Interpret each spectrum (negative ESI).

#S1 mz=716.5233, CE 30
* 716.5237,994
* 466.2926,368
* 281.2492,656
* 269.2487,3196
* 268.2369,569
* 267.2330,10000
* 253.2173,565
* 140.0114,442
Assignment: Fragments are those of a phosphatidylethanolamine. Mass fits PE 17:0_17:1, C39H76NO8P, as [M-H]-. It comes off at 14.3 min.
Peak assignments: m/z 140.0114 C2H7NO4P- | m/z 253.2173 C16H29O2- | m/z 267.2330 C17H31O2- | m/z 269.2487 C17H33O2- | m/z 281.2492 C18H33O2- | m/z 716.5237 C39H75NO8P- (precursor)

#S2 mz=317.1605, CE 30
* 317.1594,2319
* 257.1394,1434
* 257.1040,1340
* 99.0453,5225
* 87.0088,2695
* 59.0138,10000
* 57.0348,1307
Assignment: The ion is C15H25O7-. Confidence 0.92. It comes off at 14.3 min.
Peak assignments: m/z 57.0348 C3H5O- | m/z 59.0138 C2H3O2- | m/z 87.0088 C3H3O3- | m/z 99.0453 C5H7O2- | m/z 257.1040 C12H17O6- (C3H8O lost) | m/z 257.1394 C13H21O5- (C2H4O2 lost) | m/z 317.1594 C15H25O7- (precursor)

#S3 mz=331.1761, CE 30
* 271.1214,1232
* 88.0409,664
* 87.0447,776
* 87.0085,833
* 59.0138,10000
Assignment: The ion is C16H27O7-. Confidence 0.98. It comes off at 14.2 min.
Peak assignments: m/z 59.0138 C2H3O2- | m/z 87.0085 C3H3O3- | m/z 87.0447 C4H7O2-

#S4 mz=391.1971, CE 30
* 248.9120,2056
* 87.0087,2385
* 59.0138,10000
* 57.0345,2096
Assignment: The ion is C18H31O9-. Confidence 0.91. It comes off at 14.2 min.
Peak assignments: m/z 57.0345 C3H5O- | m/z 59.0138 C2H3O2- | m/z 87.0087 C3H3O3-

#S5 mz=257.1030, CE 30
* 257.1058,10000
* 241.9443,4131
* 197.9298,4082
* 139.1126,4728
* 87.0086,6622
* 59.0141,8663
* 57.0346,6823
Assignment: The ion is C12H17O6-. Confidence 0.92. It comes off at 14.3 min.
Peak assignments: m/z 57.0346 C3H5O- | m/z 59.0141 C2H3O2- (C10H14O4 lost) | m/z 87.0086 C3H3O3- (C9H14O3 lost) | m/z 139.1126 C9H15O- (C3H2O5 lost) | m/z 257.1058 C12H17O6- (precursor)

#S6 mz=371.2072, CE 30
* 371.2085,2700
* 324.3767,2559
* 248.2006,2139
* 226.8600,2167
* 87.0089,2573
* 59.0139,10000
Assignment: The ion is C19H31O7-. Confidence 0.93. It comes off at 14.2 min.
Peak assignments: m/z 59.0139 C2H3O2- | m/z 87.0089 C3H3O3- | m/z 371.2085 C19H31O7- (precursor)

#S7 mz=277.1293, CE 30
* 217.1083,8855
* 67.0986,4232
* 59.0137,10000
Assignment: The ion is C12H21O7-. Confidence 0.93. It comes off at 14.2 min.
Peak assignments: m/z 59.0137 C2H3O2- | m/z 217.1083 C10H17O5- (C2H4O2 lost)

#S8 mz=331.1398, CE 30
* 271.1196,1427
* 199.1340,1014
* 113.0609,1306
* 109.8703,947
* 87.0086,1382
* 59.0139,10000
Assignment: The ion is C15H23O8-. Confidence 0.99. It comes off at 14.2 min.
Peak assignments: m/z 59.0139 C2H3O2- | m/z 87.0086 C3H3O3- | m/z 113.0609 C6H9O2- | m/z 199.1340 C11H19O3- (C4H4O5 lost) | m/z 271.1196 C13H19O6- (C2H4O2 lost)

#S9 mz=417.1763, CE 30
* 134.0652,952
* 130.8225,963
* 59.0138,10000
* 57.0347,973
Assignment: The ion is C19H29O10-. Confidence 0.95. It comes off at 14.3 min.
Peak assignments: m/z 57.0347 C3H5O- | m/z 59.0138 C2H3O2-

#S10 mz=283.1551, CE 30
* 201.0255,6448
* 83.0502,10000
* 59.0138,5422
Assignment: The ion is C15H23O5-. Confidence 0.90. It comes off at 14.3 min.
Peak assignments: m/z 59.0138 C2H3O2- | m/z 83.0502 C5H7O-

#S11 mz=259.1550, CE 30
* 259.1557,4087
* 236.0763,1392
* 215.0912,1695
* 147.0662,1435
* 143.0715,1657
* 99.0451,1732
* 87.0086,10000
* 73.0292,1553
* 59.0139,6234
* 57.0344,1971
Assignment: The ion is C13H23O5-. Confidence 1.00. It comes off at 14.3 min.
Peak assignments: m/z 57.0344 C3H5O- | m/z 59.0139 C2H3O2- | m/z 73.0292 C3H5O2- (C10H18O3 lost) | m/z 87.0086 C3H3O3- (C10H20O2 lost) | m/z 99.0451 C5H7O2- (C8H16O3 lost) | m/z 143.0715 C7H11O3- (C6H12O2 lost) | m/z 147.0662 C6H11O4- (C7H12O lost) | m/z 259.1557 C13H23O5- (precursor)

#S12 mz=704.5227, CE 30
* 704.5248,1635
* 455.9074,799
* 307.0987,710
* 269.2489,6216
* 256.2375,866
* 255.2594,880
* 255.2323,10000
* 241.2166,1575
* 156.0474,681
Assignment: [M-H]- of PE 33:0, C38H76NO8P. Confidence 0.93. It comes off at 14.2 min.
Peak assignments: m/z 241.2166 C15H29O2- | m/z 255.2323 C16H31O2- | m/z 269.2489 C17H33O2- | m/z 704.5248 C38H75NO8P- (precursor)

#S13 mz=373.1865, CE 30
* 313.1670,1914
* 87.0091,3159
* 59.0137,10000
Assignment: The ion is C18H29O8-. Confidence 0.98. It comes off at 14.2 min.
Peak assignments: m/z 59.0137 C2H3O2- | m/z 87.0091 C3H3O3-

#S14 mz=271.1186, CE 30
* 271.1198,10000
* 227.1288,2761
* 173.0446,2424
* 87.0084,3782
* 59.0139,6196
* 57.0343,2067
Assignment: The ion is C13H19O6-. Confidence 0.98. It comes off at 14.2 min.
Peak assignments: m/z 57.0343 C3H5O- | m/z 59.0139 C2H3O2- | m/z 87.0084 C3H3O3- (C10H16O3 lost) | m/z 173.0446 C7H9O5- (C6H10O lost) | m/z 227.1288 C12H19O4- (CO2 lost) | m/z 271.1198 C13H19O6- (precursor)

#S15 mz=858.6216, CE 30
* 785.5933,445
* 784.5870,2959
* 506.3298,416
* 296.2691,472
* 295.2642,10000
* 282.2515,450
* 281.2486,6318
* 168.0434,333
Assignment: [M+CH3COO]- of PC 18:1_19:1, C45H86NO8P (rule-based lipid annotation). Chain lengths come from the fragments; sn-positions and double-bond positions are open. It comes off at 14.2 min.
Peak assignments: m/z 281.2486 C18H33O2- | m/z 295.2642 C19H35O2- | m/z 784.5870 C44H83NO8P- (C3H6O2 lost)

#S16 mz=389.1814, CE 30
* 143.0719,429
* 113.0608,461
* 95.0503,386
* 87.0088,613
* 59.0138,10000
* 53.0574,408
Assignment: The ion is C18H29O9-. Confidence 0.98. It comes off at 14.2 min.
Peak assignments: m/z 59.0138 C2H3O2- | m/z 87.0088 C3H3O3- | m/z 113.0608 C6H9O2- | m/z 143.0719 C7H11O3-

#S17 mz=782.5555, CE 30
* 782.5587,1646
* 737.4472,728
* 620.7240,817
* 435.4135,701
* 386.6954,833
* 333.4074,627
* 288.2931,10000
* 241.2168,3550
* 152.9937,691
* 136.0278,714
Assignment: No annotation. It comes off at 14.2 min.

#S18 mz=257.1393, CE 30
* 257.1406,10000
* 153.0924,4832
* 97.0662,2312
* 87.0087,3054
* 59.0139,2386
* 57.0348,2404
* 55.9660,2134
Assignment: The ion is C13H21O5-. Confidence 1.00. It comes off at 14.2 min.
Peak assignments: m/z 57.0348 C3H5O- | m/z 59.0139 C2H3O2- (C11H18O3 lost) | m/z 87.0087 C3H3O3- (C10H18O2 lost) | m/z 97.0662 C6H9O- (C7H12O4 lost) | m/z 153.0924 C9H13O2- (C4H8O3 lost) | m/z 257.1406 C13H21O5- (precursor)

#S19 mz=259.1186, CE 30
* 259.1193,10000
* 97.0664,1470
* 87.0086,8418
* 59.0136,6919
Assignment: The ion is C12H19O6-. Confidence 0.99. It comes off at 14.2 min.
Peak assignments: m/z 59.0136 C2H3O2- | m/z 87.0086 C3H3O3- (C9H16O3 lost) | m/z 97.0664 C6H9O- (C6H10O5 lost) | m/z 259.1193 C12H19O6- (precursor)

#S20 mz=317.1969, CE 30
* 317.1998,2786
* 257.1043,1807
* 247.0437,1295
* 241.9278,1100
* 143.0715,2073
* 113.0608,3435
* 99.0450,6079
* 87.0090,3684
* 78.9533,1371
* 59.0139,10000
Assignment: The ion is C16H29O6-. Confidence 0.98. It comes off at 14.3 min.
Peak assignments: m/z 59.0139 C2H3O2- | m/z 87.0090 C3H3O3- | m/z 99.0450 C5H7O2- | m/z 113.0608 C6H9O2- | m/z 143.0715 C7H11O3- (C9H18O3 lost) | m/z 317.1998 C16H29O6- (precursor)

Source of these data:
Species: Caenorhabditis elegans
Instrument: Thermo Orbitrap ID-X Tribrid
Study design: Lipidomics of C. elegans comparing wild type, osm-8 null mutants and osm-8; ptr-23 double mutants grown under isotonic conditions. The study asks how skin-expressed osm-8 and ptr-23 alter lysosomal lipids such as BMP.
Sample: material: whole worms (day 1 adults); method: negative mode lipidomics, C18; medium: NGM plates with OP50, 51 mM NaCl; time: day 1 adult; genotype: osm-8(dr170) mutant
Dataset: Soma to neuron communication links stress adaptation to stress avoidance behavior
